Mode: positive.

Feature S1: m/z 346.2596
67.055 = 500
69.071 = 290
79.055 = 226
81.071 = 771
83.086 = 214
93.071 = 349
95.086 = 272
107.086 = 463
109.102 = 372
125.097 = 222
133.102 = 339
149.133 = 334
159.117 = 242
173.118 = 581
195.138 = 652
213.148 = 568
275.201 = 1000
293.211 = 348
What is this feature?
Likely formula C18H32O5 ([M+NH4]+, ion C18H36NO5+). Class: Fatty Acyls. Estimated probability 0.98. RT 154 s.
Peak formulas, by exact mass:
- 293.211 C18H29O3+ (loss of 2 H2O + NH3)
- 275.201 C18H27O2+ (loss of H9NO3)
- 213.148 C12H21O3+
- 173.118 C9H17O3+
- 159.117 C12H15+
- 149.133 C11H17+
- 133.102 C10H13+
- 125.097 C8H13O+
- 109.102 C8H13+
- 107.086 C8H11+
- 95.086 C7H11+
- 93.071 C7H9+
- 83.086 C6H11+
- 81.071 C6H9+
- 79.055 C6H7+
- 69.071 C5H9+
- 67.055 C5H7+

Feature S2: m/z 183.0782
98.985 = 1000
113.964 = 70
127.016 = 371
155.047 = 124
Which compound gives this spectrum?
C6H15O4P, seen as [M+H]+; assigned to Triethyl phosphate, CCOP(=O)(OCC)OCC. Class: Organic phosphoric acids and derivatives. Estimated probability 0.98. RT 111 s.
Structure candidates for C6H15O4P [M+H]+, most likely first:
- Triethyl phosphate, CCOP(=O)(OCC)OCC 0.98
- other 0.02
Peak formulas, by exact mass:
- 155.047 C4H12O4P+ (loss of C2H4)
- 127.016 C2H8O4P+ (loss of C4H8)
- 98.985 H4O4P+ (loss of C6H12)

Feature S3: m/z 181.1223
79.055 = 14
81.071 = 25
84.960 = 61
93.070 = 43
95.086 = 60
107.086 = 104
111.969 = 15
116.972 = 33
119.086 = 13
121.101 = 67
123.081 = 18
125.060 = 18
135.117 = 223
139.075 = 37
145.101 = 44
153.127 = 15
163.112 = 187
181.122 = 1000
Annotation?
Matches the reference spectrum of Dihydroactinidiolide. Formula C11H16O2, ion [M+H]+, structure C1CC(C)(C)C2=CC(=O)OC2(C)C1. (Organoheterocyclic compounds / Benzofurans). RT 166 s.
Peak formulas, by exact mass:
- 181.122 precursor
- 163.112 C11H15O+ (loss of H2O)
- 153.127 C10H17O+ (loss of CO)
- 145.101 C11H13+ (loss of 2 H2O)
- 139.075 C8H11O2+ (loss of C3H6)
- 135.117 C10H15+ (loss of CH2O2)
- 125.060 C7H9O2+ (loss of C4H8)
- 123.081 C8H11O+ (loss of C3H6O)
- 119.086 C9H11+ (loss of C2H6O2)
- 107.086 C8H11+ (loss of C3H6O2)
- 95.086 C7H11+ (loss of C4H6O2)
- 93.070 C7H9+ (loss of C4H8O2)
- 81.071 C6H9+
- 79.055 C6H7+

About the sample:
Source: Tabernaemontana crassa
MS platform: Q Exactive
Study design: A toy ecometabolomics dataset of leaf extracts from many tropical plant species, each species sampled once or twice. It was built for a workshop on synthesising plant metabolomics with biodiversity and ecology. There is no treatment contrast.
Extract: ethyl acetate (100%)
Material: leaves
Method: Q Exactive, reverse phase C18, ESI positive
Data set: sdiv ecometabolomics toydataset
Keywords: ecometabolomics
